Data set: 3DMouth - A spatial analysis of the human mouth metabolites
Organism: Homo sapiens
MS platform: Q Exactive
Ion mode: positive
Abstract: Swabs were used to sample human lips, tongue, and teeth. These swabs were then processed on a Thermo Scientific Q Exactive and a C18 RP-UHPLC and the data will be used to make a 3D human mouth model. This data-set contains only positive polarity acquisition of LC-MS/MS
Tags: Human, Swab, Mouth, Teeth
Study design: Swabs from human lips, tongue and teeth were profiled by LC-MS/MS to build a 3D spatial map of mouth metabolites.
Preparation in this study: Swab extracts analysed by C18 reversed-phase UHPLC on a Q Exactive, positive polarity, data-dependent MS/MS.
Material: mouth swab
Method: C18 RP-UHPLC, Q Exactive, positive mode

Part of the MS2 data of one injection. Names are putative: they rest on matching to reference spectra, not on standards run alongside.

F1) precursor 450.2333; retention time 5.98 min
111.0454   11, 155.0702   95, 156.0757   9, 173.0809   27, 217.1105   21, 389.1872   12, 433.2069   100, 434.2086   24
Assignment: Ion formula C20H36NO10+; adduct and structure open. Confidence 0.99.
Fragment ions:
m/z 433.2069 C20H33O10+
m/z 217.1105 C13H15NO2+•
m/z 173.0809 C8H13O4+
m/z 155.0702 C8H11O3+
m/z 111.0454 C6H7O2+

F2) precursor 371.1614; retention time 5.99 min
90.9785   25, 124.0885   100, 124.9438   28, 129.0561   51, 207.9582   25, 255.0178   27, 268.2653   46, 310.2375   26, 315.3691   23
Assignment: Unknown.

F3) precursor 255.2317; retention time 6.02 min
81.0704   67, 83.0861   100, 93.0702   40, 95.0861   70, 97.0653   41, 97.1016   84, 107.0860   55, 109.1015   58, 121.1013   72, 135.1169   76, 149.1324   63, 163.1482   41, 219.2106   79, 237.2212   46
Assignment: Ion formula C16H31O2+; adduct and structure open. Class: Fatty Acyls. Confidence 1.00.
Fragment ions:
m/z 237.2212 C16H29O+
m/z 135.1169 C10H15+
m/z 121.1013 C9H13+
m/z 109.1015 C8H13+
m/z 107.0860 C8H11+
m/z 97.1016 C7H13+
m/z 97.0653 C6H9O+
m/z 95.0861 C7H11+
m/z 93.0702 C7H9+
m/z 83.0861 C6H11+
m/z 81.0704 C6H9+

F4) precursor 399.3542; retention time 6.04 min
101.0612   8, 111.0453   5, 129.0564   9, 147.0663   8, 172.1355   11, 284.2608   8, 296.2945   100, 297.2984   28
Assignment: No annotation.

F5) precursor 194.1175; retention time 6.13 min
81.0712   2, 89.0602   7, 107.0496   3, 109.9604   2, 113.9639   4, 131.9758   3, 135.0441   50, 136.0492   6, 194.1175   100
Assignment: Ion formula C11H16NO2+; adduct and structure open. Confidence 0.99.
Fragment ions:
m/z 194.1175 precursor
m/z 135.0441 C8H7O2+
m/z 107.0496 C7H7O+
m/z 81.0712 C6H9+

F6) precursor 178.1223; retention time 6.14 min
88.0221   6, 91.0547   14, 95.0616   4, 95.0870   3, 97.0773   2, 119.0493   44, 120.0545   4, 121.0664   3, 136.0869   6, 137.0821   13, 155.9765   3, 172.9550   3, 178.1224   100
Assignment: Ion formula C11H16NO+; adduct and structure open. Confidence 0.96.
Fragment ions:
m/z 178.1224 precursor
m/z 119.0493 C8H7O+
m/z 91.0547 C7H7+

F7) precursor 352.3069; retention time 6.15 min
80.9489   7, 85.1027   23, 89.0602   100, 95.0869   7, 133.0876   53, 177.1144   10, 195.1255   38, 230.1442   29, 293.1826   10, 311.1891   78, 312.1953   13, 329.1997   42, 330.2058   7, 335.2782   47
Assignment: Unassigned.

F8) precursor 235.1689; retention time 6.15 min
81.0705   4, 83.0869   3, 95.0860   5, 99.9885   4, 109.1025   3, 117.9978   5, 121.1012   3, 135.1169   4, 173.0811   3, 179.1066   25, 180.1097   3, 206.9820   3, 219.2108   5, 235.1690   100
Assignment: Ion formula C15H23O2+; adduct and structure open. Confidence 0.99.
Fragment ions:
m/z 235.1690 precursor
m/z 179.1066 C11H15O2+
m/z 135.1169 C10H15+
m/z 121.1012 C9H13+
m/z 109.1025 C8H13+
m/z 95.0860 C7H11+
m/z 81.0705 C6H9+

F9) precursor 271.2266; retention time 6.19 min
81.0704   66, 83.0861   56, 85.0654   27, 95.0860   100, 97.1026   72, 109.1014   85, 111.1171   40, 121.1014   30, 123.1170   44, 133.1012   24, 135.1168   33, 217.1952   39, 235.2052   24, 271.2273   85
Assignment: Ion C16H31O3+, likely [M+H]+ of C16H30O3; structure open. Confidence 0.92.
Fragment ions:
m/z 271.2273 precursor
m/z 217.1952 C16H25+
m/z 135.1168 C10H15+
m/z 133.1012 C10H13+
m/z 123.1170 C9H15+
m/z 121.1014 C9H13+
m/z 111.1171 C8H15+
m/z 109.1014 C8H13+
m/z 95.0860 C7H11+
m/z 85.0654 C5H9O+
m/z 83.0861 C6H11+
m/z 81.0704 C6H9+

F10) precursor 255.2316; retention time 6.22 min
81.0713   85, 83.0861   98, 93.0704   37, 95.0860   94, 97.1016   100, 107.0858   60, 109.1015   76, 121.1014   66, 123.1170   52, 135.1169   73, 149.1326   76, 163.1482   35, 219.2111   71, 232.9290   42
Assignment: Ion formula C16H31O2+; adduct and structure open. Class: Fatty Acyls. Confidence 1.00.
Fragment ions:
m/z 219.2111 C16H27+
m/z 135.1169 C10H15+
m/z 123.1170 C9H15+
m/z 121.1014 C9H13+
m/z 109.1015 C8H13+
m/z 107.0858 C8H11+
m/z 97.1016 C7H13+
m/z 95.0860 C7H11+
m/z 93.0704 C7H9+
m/z 83.0861 C6H11+

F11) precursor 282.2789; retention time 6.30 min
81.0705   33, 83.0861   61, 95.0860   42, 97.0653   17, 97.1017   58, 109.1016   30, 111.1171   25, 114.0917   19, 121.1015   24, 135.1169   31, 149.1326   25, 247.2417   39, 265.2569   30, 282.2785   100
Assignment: C18H35NO, seen as [M+H]+: FA 18:1 amide.
Fragment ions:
m/z 282.2785 precursor
m/z 149.1326 C11H17+
m/z 135.1169 C10H15+
m/z 121.1015 C9H13+
m/z 114.0917 C6H12NO+
m/z 111.1171 C8H15+
m/z 109.1016 C8H13+
m/z 97.1017 C7H13+
m/z 95.0860 C7H11+
m/z 83.0861 C6H11+
m/z 81.0705 C6H9+

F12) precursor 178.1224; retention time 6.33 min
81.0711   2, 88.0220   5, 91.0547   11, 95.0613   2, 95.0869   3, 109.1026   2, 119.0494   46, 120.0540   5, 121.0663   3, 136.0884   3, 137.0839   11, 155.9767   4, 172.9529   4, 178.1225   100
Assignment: Ion formula C11H16NO+; adduct and structure open. Confidence 0.96.
Fragment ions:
m/z 178.1225 precursor
m/z 137.0839 C8H11NO+•
m/z 119.0494 C8H7O+
m/z 91.0547 C7H7+
m/z 81.0711 C6H9+
Structure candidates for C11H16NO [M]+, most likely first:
(2-formylphenyl)methyl-trimethylazanium, C[N+](C)(C)Cc1ccccc1C=O 0.30
trimethyl-(4-methylbenzoyl)azanium, Cc1ccc(C(=O)[N+](C)(C)C)cc1 0.09
(4-formylphenyl)methyl-trimethylazanium, C[N+](C)(C)Cc1ccc(C=O)cc1 0.06
[(E)-2-(4-hydroxyphenyl)ethenyl]-trimethylazanium, C[N+](C)(C)C=Cc1ccc(O)cc1 0.05
(3-formylphenyl)methyl-trimethylazanium, C[N+](C)(C)Cc1cccc(C=O)c1 0.04
other 0.46

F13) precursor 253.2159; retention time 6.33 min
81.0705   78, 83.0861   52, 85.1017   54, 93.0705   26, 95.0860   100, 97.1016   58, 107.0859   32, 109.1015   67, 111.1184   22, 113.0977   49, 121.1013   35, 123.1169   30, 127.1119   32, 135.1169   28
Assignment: Ion formula C16H29O2+; adduct and structure open. Confidence 1.00.
Fragment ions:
m/z 135.1169 C10H15+
m/z 127.1119 C8H15O+
m/z 123.1169 C9H15+
m/z 121.1013 C9H13+
m/z 109.1015 C8H13+
m/z 107.0859 C8H11+
m/z 97.1016 C7H13+
m/z 95.0860 C7H11+
m/z 93.0705 C7H9+
m/z 85.1017 C6H13+
m/z 83.0861 C6H11+
m/z 81.0705 C6H9+

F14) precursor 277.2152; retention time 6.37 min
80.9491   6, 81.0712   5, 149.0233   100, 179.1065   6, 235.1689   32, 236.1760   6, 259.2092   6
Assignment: Unknown.

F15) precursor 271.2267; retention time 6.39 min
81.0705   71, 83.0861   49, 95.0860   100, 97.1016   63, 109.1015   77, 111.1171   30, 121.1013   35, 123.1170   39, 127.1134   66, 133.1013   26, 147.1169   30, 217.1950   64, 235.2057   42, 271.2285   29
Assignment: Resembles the [M+H]+ spectrum of 12-Hydroxy lauric acid (O=C(O)CCCCCCCCCCCO, m/z 217.1798); the precursor differs by +C4H6. 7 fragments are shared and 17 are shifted. Ion C16H31O3+, neutral C16H30O3. Treat the relationship as a lead only.
Fragment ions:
m/z 271.2285 precursor
m/z 235.2057 C16H27O+
m/z 217.1950 C16H25+
m/z 147.1169 C11H15+
m/z 133.1013 C10H13+
m/z 123.1170 C9H15+
m/z 121.1013 C9H13+
m/z 111.1171 C8H15+
m/z 109.1015 C8H13+
m/z 97.1016 C7H13+
m/z 95.0860 C7H11+
m/z 83.0861 C6H11+
m/z 81.0705 C6H9+

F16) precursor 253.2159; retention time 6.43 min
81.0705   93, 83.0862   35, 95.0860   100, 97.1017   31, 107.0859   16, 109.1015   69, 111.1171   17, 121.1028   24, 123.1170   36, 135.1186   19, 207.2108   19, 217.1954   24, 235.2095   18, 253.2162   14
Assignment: Ion formula C16H29O2+; adduct and structure open. Confidence 1.00.
Fragment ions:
m/z 253.2162 precursor
m/z 217.1954 C16H25+
m/z 207.2108 C15H27+
m/z 123.1170 C9H15+
m/z 111.1171 C8H15+
m/z 109.1015 C8H13+
m/z 107.0859 C8H11+
m/z 97.1017 C7H13+
m/z 95.0860 C7H11+
m/z 83.0862 C6H11+
m/z 81.0705 C6H9+

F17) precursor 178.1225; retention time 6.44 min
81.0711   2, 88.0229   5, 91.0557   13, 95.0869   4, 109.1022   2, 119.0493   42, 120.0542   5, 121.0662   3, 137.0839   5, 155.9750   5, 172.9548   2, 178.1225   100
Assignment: Ion formula C11H16NO+; adduct and structure open. Confidence 1.00.
Fragment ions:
m/z 178.1225 precursor
m/z 137.0839 C8H11NO+•
m/z 121.0662 C8H9O+
m/z 119.0493 C8H7O+
m/z 109.1022 C8H13+
m/z 81.0711 C6H9+
Structure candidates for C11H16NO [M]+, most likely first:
trimethyl(phenacyl)azanium, C[N+](C)(C)CC(=O)c1ccccc1 0.15
[(E)-2-(4-hydroxyphenyl)ethenyl]-trimethylazanium, C[N+](C)(C)C=Cc1ccc(O)cc1 0.05
trimethyl-(4-methylbenzoyl)azanium, Cc1ccc(C(=O)[N+](C)(C)C)cc1 0.03
other 0.77

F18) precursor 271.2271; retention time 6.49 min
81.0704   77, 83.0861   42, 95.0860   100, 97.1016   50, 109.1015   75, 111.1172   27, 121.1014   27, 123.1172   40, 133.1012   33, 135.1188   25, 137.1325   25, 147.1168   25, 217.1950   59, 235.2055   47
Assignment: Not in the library, but it fragments like 8-hydroxy-8-(3-octyloxiran-2-yl)octanoic acid (CCCCCCCCC1OC1C(O)CCCCCCC(=O)O) offset by -44.0262 = -C2H4O. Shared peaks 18, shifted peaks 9. That gives C16H30O3 ([M+H]+). The scaffold is a hypothesis.
Fragment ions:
m/z 217.1950 C16H25+
m/z 147.1168 C11H15+
m/z 137.1325 C10H17+
m/z 123.1172 C9H15+
m/z 121.1014 C9H13+
m/z 111.1172 C8H15+
m/z 109.1015 C8H13+
m/z 97.1016 C7H13+
m/z 95.0860 C7H11+
m/z 83.0861 C6H11+
m/z 81.0704 C6H9+

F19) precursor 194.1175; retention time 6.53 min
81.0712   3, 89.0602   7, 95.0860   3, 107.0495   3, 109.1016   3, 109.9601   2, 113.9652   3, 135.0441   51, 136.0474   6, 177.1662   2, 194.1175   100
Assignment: Ion formula C11H16NO2+; adduct and structure open. Confidence 0.99.
Fragment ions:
m/z 194.1175 precursor
m/z 135.0441 C8H7O2+
m/z 109.1016 C8H13+
m/z 107.0495 C7H7O+
m/z 95.0860 C7H11+
m/z 81.0712 C6H9+

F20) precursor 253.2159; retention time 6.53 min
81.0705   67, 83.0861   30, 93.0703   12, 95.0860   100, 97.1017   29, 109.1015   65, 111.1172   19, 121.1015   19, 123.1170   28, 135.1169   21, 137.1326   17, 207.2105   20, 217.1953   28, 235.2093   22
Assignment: Ion formula C16H29O2+; adduct and structure open. Confidence 1.00.
Fragment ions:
m/z 217.1953 C16H25+
m/z 137.1326 C10H17+
m/z 135.1169 C10H15+
m/z 123.1170 C9H15+
m/z 121.1015 C9H13+
m/z 111.1172 C8H15+
m/z 109.1015 C8H13+
m/z 97.1017 C7H13+
m/z 95.0860 C7H11+
m/z 93.0703 C7H9+
m/z 83.0861 C6H11+
m/z 81.0705 C6H9+

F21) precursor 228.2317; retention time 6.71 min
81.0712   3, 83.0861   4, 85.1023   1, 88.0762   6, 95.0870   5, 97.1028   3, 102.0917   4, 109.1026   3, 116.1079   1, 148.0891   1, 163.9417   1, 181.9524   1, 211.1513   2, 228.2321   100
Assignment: Ion C14H30NO+, likely [M+H]+ of C14H29NO; structure open. Confidence 0.91.
Fragment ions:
m/z 228.2321 precursor
m/z 116.1079 C6H14NO+
m/z 109.1026 C8H13+
m/z 102.0917 C5H12NO+
m/z 88.0762 C4H10NO+
m/z 85.1023 C6H13+
m/z 83.0861 C6H11+
m/z 81.0712 C6H9+
Structure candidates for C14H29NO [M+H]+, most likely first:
Tetradecanamide, CCCCCCCCCCCCCC(N)=O 0.21
other 0.79

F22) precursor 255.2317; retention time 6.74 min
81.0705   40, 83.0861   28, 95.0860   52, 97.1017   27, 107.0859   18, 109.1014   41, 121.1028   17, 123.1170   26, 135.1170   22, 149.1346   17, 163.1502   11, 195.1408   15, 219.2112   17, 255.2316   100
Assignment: Ion formula C16H31O2+; adduct and structure open. Confidence 1.00.
Fragment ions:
m/z 255.2316 precursor
m/z 219.2112 C16H27+
m/z 135.1170 C10H15+
m/z 123.1170 C9H15+
m/z 109.1014 C8H13+
m/z 107.0859 C8H11+
m/z 97.1017 C7H13+
m/z 95.0860 C7H11+
m/z 83.0861 C6H11+
m/z 81.0705 C6H9+

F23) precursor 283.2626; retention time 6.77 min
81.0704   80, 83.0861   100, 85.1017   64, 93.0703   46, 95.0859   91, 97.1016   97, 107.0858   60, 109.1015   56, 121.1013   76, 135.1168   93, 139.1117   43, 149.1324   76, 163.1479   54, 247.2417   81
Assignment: Ion formula C18H35O2+; adduct and structure open. Confidence 1.00.
Fragment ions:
m/z 149.1324 C11H17+
m/z 139.1117 C9H15O+
m/z 135.1168 C10H15+
m/z 121.1013 C9H13+
m/z 109.1015 C8H13+
m/z 107.0858 C8H11+
m/z 97.1016 C7H13+
m/z 95.0859 C7H11+
m/z 93.0703 C7H9+
m/z 85.1017 C6H13+
m/z 83.0861 C6H11+
m/z 81.0704 C6H9+

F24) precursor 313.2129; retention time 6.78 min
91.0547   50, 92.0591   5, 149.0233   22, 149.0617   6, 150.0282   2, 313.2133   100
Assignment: Ion formula C19H30NaO2+; adduct and structure open. Another ion of the same compound would help confirm this. Confidence 0.96.
Fragment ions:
m/z 313.2133 precursor
m/z 91.0547 C7H7+

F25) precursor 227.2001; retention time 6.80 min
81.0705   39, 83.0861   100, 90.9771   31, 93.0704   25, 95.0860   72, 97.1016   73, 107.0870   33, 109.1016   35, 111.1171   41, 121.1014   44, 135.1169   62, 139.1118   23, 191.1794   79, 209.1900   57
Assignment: Ion C14H27O2+, likely [M+H]+ of C14H26O2; structure open. Confidence 0.96.
Fragment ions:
m/z 209.1900 C14H25O+
m/z 191.1794 C14H23+
m/z 139.1118 C9H15O+
m/z 121.1014 C9H13+
m/z 111.1171 C8H15+
m/z 109.1016 C8H13+
m/z 97.1016 C7H13+
m/z 95.0860 C7H11+
m/z 93.0704 C7H9+
m/z 83.0861 C6H11+
m/z 81.0705 C6H9+
Structure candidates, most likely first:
delta-Tetradecalactone, CCCCCCCCCC1CCCC(=O)O1 as [M+H]+ 0.23
gamma-Tetradecalactone, CCCCCCCCCCC1CCC(=O)O1 as [M+H]+ 0.07
hydroxytetradecanoate, CCCCCCCCCCCC(O)CC(=O)O as [M+H-H2O]+ 0.06
other 0.64

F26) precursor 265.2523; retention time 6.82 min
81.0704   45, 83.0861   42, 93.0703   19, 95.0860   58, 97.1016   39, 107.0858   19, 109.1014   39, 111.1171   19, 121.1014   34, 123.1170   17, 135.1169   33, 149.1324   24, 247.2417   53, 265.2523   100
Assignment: Ion formula C18H33O+; adduct and structure open. Confidence 1.00.
Fragment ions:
m/z 265.2523 precursor
m/z 149.1324 C11H17+
m/z 135.1169 C10H15+
m/z 123.1170 C9H15+
m/z 121.1014 C9H13+
m/z 111.1171 C8H15+
m/z 109.1014 C8H13+
m/z 107.0858 C8H11+
m/z 97.1016 C7H13+
m/z 95.0860 C7H11+
m/z 93.0703 C7H9+
m/z 83.0861 C6H11+
m/z 81.0704 C6H9+

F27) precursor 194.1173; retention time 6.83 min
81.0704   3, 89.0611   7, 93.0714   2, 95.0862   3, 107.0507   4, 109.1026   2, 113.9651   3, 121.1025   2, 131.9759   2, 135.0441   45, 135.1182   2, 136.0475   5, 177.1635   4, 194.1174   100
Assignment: Ion formula C11H16NO2+; adduct and structure open. Confidence 0.99.
Fragment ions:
m/z 194.1174 precursor
m/z 135.1182 C10H15+
m/z 135.0441 C8H7O2+
m/z 121.1025 C9H13+
m/z 95.0862 C7H11+
m/z 81.0704 C6H9+

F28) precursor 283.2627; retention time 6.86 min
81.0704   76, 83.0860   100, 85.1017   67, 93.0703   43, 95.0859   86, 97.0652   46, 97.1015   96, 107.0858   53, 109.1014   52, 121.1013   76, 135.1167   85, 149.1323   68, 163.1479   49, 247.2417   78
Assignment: Ion formula C18H35O2+; adduct and structure open. Confidence 1.00.
Fragment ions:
m/z 149.1323 C11H17+
m/z 135.1167 C10H15+
m/z 121.1013 C9H13+
m/z 109.1014 C8H13+
m/z 107.0858 C8H11+
m/z 97.1015 C7H13+
m/z 97.0652 C6H9O+
m/z 95.0859 C7H11+
m/z 93.0703 C7H9+
m/z 85.1017 C6H13+
m/z 83.0860 C6H11+
m/z 81.0704 C6H9+

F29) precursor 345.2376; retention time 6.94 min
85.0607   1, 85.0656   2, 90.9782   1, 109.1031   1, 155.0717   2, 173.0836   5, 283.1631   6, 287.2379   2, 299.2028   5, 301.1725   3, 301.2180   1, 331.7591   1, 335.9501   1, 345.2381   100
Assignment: Unknown.

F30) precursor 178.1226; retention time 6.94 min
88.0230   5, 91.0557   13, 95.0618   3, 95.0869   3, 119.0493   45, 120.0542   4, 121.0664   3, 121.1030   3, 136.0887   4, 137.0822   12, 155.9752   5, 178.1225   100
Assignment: Ion formula C11H16NO+; adduct and structure open. Confidence 0.96.
Fragment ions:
m/z 178.1225 precursor
m/z 119.0493 C8H7O+
m/z 95.0869 C7H11+

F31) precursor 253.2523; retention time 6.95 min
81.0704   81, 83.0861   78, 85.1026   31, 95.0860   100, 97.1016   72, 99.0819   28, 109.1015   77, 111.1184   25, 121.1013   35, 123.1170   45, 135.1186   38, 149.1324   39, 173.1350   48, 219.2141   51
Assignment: Ion formula C17H33O+; adduct and structure open. Confidence 1.00.
Fragment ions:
m/z 123.1170 C9H15+
m/z 121.1013 C9H13+
m/z 109.1015 C8H13+
m/z 97.1016 C7H13+
m/z 95.0860 C7H11+
m/z 83.0861 C6H11+
m/z 81.0704 C6H9+
Structure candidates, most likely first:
Methyl hexadecanoate, CCCCCCCCCCCCCCCC(=O)OC as [M+H-H2O]+ 0.06
FA 17:0, CCCCCCCCCCCCCCCCC(=O)O as [M+H-H2O]+ 0.06
heptadec-10-en-2-one, CCCCCCC=CCCCCCCCC(C)=O as [M+H]+ 0.05
4-hydroxyheptadecan-6-one, CCCCCCCCCCCC(=O)CC(O)CCC as [M+H-H2O]+ 0.04
other 0.79

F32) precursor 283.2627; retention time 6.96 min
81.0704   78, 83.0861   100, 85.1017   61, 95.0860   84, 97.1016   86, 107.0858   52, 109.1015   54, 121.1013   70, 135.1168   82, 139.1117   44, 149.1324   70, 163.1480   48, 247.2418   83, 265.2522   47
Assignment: Ion formula C18H35O2+; adduct and structure open. Confidence 1.00.
Fragment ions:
m/z 149.1324 C11H17+
m/z 139.1117 C9H15O+
m/z 135.1168 C10H15+
m/z 121.1013 C9H13+
m/z 109.1015 C8H13+
m/z 107.0858 C8H11+
m/z 97.1016 C7H13+
m/z 95.0860 C7H11+
m/z 85.1017 C6H13+
m/z 83.0861 C6H11+
m/z 81.0704 C6H9+

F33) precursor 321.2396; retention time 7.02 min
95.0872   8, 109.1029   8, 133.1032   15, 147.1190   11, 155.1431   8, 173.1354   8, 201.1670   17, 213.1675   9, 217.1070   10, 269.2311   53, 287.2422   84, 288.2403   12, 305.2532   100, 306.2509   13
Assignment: Not annotated.
